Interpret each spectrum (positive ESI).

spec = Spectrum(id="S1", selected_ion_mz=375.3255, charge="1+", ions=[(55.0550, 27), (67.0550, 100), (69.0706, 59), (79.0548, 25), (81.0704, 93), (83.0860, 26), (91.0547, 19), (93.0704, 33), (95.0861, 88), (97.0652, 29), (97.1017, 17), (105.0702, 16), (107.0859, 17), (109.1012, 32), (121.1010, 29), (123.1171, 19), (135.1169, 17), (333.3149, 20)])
The ion is C25H43O2+. Collision energy 27.5.
Fragment ions: m/z 333.3149 C23H41O+ (loss of C2H2O); m/z 135.1169 C10H15+; m/z 123.1171 C9H15+; m/z 121.1010 C9H13+; m/z 109.1012 C8H13+; m/z 107.0859 C8H11+; m/z 105.0702 C8H9+; m/z 97.1017 C7H13+; m/z 97.0652 C6H9O+; m/z 95.0861 C7H11+; m/z 93.0704 C7H9+; m/z 91.0547 C7H7+; m/z 83.0860 C6H11+; m/z 81.0704 C6H9+; m/z 79.0548 C6H7+; m/z 69.0706 C5H9+; m/z 67.0550 C5H7+; m/z 55.0550 C4H7+

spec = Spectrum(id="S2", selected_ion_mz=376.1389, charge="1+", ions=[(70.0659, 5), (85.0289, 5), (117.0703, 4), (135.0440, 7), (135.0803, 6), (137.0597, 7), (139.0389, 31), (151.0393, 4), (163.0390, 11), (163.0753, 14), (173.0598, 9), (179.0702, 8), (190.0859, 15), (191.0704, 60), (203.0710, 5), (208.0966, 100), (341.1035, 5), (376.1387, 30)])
The ion is C19H22NO7+. Likely class: Flavonoids. Collision energy 27.5.
Fragment ions: m/z 376.1387 C19H22NO7+ precursor; m/z 341.1035 C19H17O6+ (loss of H2O + NH3); m/z 208.0966 C11H14NO3+; m/z 203.0710 C12H11O3+; m/z 191.0704 C11H11O3+; m/z 190.0859 C11H12NO2+; m/z 179.0702 C10H11O3+; m/z 173.0598 C11H9O2+; m/z 163.0753 C10H11O2+; m/z 163.0390 C9H7O3+; m/z 151.0393 C8H7O3+; m/z 139.0389 C7H7O3+; m/z 137.0597 C8H9O2+; m/z 135.0803 C9H11O+; m/z 135.0440 C8H7O2+; m/z 117.0703 C9H9+; m/z 85.0289 C4H5O2+; m/z 70.0659 C4H8N+

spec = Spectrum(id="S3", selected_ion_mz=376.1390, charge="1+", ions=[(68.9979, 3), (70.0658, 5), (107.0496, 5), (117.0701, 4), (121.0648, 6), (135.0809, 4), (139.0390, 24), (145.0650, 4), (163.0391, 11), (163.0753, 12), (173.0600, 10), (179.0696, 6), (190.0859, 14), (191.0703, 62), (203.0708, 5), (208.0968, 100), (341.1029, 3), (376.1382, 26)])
Ion C19H22NO7+, likely [M+H]+ of C19H21NO7; structure open. Likely class: Flavonoids. Collision energy 27.5.
Fragment ions: m/z 376.1382 C19H22NO7+ precursor; m/z 208.0968 C11H14NO3+; m/z 203.0708 C12H11O3+; m/z 191.0703 C11H11O3+; m/z 190.0859 C11H12NO2+; m/z 179.0696 C10H11O3+; m/z 173.0600 C11H9O2+; m/z 163.0753 C10H11O2+; m/z 163.0391 C9H7O3+; m/z 139.0390 C7H7O3+; m/z 121.0648 C8H9O+; m/z 117.0701 C9H9+; m/z 107.0496 C7H7O+; m/z 70.0658 C4H8N+

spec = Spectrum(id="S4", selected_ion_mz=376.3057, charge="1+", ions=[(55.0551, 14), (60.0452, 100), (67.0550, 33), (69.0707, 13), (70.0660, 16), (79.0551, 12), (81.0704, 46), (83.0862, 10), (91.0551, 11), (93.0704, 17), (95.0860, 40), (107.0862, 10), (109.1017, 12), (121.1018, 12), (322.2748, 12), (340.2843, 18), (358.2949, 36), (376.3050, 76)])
Ion C20H42NO5+, likely [M+H]+ of C20H41NO5; structure open. Collision energy 27.5.
Fragment ions: m/z 376.3050 C20H42NO5+ precursor; m/z 358.2949 C20H40NO4+ (loss of H2O); m/z 340.2843 C20H38NO3+ (loss of 2 H2O); m/z 322.2748 C20H36NO2+ (loss of 3 H2O); m/z 121.1018 C9H13+; m/z 109.1017 C8H13+; m/z 107.0862 C8H11+; m/z 95.0860 C7H11+; m/z 93.0704 C7H9+; m/z 91.0551 C7H7+; m/z 83.0862 C6H11+; m/z 81.0704 C6H9+; m/z 79.0551 C6H7+; m/z 70.0660 C4H8N+; m/z 69.0707 C5H9+; m/z 67.0550 C5H7+; m/z 60.0452 C2H6NO+; m/z 55.0551 C4H7+

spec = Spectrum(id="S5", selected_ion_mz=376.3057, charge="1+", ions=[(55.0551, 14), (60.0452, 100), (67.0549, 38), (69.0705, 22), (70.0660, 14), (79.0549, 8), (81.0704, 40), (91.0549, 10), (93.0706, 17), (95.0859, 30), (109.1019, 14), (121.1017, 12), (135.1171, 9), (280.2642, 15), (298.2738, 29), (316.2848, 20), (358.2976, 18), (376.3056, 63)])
Ion C20H42NO5+, likely [M+H]+ of C20H41NO5; structure open. Collision energy 27.5.
Fragment ions: m/z 376.3056 C20H42NO5+ precursor; m/z 316.2848 C18H38NO3+ (loss of C2H4O2); m/z 298.2738 C18H36NO2+ (loss of C2H6O3); m/z 280.2642 C18H34NO+ (loss of C2H8O4); m/z 135.1171 C10H15+; m/z 121.1017 C9H13+; m/z 109.1019 C8H13+; m/z 95.0859 C7H11+; m/z 93.0706 C7H9+; m/z 91.0549 C7H7+; m/z 81.0704 C6H9+; m/z 79.0549 C6H7+; m/z 70.0660 C4H8N+; m/z 69.0705 C5H9+; m/z 67.0549 C5H7+; m/z 60.0452 C2H6NO+; m/z 55.0551 C4H7+

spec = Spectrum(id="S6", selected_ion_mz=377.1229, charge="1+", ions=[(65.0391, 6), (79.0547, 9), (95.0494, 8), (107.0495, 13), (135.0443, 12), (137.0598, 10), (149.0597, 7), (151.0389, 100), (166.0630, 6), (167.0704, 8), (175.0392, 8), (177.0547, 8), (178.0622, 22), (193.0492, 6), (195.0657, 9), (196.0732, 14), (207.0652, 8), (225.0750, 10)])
Formula only (level 4): C19H20O8, [M+H]+. Collision energy 27.5.
Fragment ions: m/z 207.0652 C11H11O4+; m/z 196.0732 C10H12O4+•; m/z 195.0657 C10H11O4+; m/z 193.0492 C10H9O4+; m/z 178.0622 C10H10O3+•; m/z 177.0547 C10H9O3+; m/z 175.0392 C10H7O3+; m/z 167.0704 C9H11O3+; m/z 151.0389 C8H7O3+; m/z 149.0597 C9H9O2+; m/z 137.0598 C8H9O2+; m/z 135.0443 C8H7O2+; m/z 107.0495 C7H7O+; m/z 95.0494 C6H7O+; m/z 79.0547 C6H7+; m/z 65.0391 C5H5+

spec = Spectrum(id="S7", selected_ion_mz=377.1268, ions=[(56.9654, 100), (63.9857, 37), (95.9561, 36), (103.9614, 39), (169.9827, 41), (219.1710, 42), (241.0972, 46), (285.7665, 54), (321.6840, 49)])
Not annotated. Collision energy 27.5.

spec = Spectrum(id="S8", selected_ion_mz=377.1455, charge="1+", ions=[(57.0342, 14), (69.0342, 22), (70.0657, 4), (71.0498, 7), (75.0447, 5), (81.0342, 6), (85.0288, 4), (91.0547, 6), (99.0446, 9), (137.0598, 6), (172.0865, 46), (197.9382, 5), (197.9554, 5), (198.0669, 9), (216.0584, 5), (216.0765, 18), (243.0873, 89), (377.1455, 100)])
Putatively Riboflavin (C17H20N4O6, [M+H]+): Cc1cc2nc3c(=O)[nH]c(=O)nc-3n(CC(O)C(O)C(O)CO)c2cc1C. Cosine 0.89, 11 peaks. Collision energy 27.5.
Fragment ions: m/z 377.1455 C17H21N4O6+ precursor; m/z 216.0765 C11H10N3O2+; m/z 198.0669 C11H8N3O+; m/z 172.0865 C10H10N3+; m/z 99.0446 C5H7O2+; m/z 81.0342 C5H5O+; m/z 75.0447 C3H7O2+; m/z 71.0498 C4H7O+; m/z 69.0342 C4H5O+; m/z 57.0342 C3H5O+

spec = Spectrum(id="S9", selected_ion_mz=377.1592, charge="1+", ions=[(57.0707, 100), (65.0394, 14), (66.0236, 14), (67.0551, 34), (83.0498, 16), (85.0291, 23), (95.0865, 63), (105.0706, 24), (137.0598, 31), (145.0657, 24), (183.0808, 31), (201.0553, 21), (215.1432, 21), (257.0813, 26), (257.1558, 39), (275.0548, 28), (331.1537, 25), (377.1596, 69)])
The ion is C20H25O7+. Collision energy 27.5.
Fragment ions: m/z 377.1596 C20H25O7+ precursor; m/z 331.1537 C19H23O5+ (loss of CH2O2); m/z 275.0548 C14H11O6+; m/z 257.0813 C15H13O4+; m/z 215.1432 C15H19O+; m/z 201.0553 C12H9O3+; m/z 183.0808 C13H11O+; m/z 145.0657 C10H9O+; m/z 137.0598 C8H9O2+; m/z 105.0706 C8H9+; m/z 95.0865 C7H11+; m/z 85.0291 C4H5O2+; m/z 83.0498 C5H7O+; m/z 67.0551 C5H7+; m/z 65.0394 C5H5+; m/z 57.0707 C4H9+

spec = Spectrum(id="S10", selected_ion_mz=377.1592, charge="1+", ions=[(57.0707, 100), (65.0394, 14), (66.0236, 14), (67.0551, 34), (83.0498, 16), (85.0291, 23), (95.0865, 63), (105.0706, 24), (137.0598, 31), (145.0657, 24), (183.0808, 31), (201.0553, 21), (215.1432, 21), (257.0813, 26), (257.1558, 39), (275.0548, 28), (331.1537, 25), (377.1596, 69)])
The ion is C20H25O7+. Collision energy 27.5.
Fragment ions: m/z 377.1596 C20H25O7+ precursor; m/z 331.1537 C19H23O5+ (loss of CH2O2); m/z 275.0548 C14H11O6+; m/z 257.0813 C15H13O4+; m/z 215.1432 C15H19O+; m/z 201.0553 C12H9O3+; m/z 183.0808 C13H11O+; m/z 145.0657 C10H9O+; m/z 137.0598 C8H9O2+; m/z 105.0706 C8H9+; m/z 95.0865 C7H11+; m/z 85.0291 C4H5O2+; m/z 83.0498 C5H7O+; m/z 67.0551 C5H7+; m/z 65.0394 C5H5+; m/z 57.0707 C4H9+

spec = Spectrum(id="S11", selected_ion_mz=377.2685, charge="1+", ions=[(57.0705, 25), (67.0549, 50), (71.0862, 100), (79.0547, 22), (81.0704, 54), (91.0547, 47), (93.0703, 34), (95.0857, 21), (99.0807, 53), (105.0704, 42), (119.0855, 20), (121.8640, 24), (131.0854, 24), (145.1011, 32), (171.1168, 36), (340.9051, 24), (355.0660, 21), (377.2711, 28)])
The ion is C23H37O4+. Collision energy 27.5.
Fragment ions: m/z 377.2711 C23H37O4+ precursor; m/z 171.1168 C13H15+; m/z 145.1011 C11H13+; m/z 131.0854 C10H11+; m/z 119.0855 C9H11+; m/z 105.0704 C8H9+; m/z 99.0807 C6H11O+; m/z 95.0857 C7H11+; m/z 93.0703 C7H9+; m/z 91.0547 C7H7+; m/z 81.0704 C6H9+; m/z 79.0547 C6H7+; m/z 71.0862 C5H11+; m/z 67.0549 C5H7+; m/z 57.0705 C4H9+

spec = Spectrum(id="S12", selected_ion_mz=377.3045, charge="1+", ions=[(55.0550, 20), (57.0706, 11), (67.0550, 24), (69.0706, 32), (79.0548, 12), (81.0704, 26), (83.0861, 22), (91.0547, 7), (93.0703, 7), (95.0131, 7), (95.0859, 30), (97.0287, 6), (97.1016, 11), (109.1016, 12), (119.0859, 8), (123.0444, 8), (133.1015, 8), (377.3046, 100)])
The ion is C24H41O3+. Collision energy 27.5.
Fragment ions: m/z 377.3046 C24H41O3+ precursor; m/z 133.1015 C10H13+; m/z 123.0444 C7H7O2+; m/z 119.0859 C9H11+; m/z 109.1016 C8H13+; m/z 97.1016 C7H13+; m/z 97.0287 C5H5O2+; m/z 95.0859 C7H11+; m/z 95.0131 C5H3O2+; m/z 93.0703 C7H9+; m/z 91.0547 C7H7+; m/z 83.0861 C6H11+; m/z 81.0704 C6H9+; m/z 79.0548 C6H7+; m/z 69.0706 C5H9+; m/z 67.0550 C5H7+; m/z 57.0706 C4H9+; m/z 55.0550 C4H7+

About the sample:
Organism listed for the study: Ginkgo biloba
Instrument: Q Exactive
Study: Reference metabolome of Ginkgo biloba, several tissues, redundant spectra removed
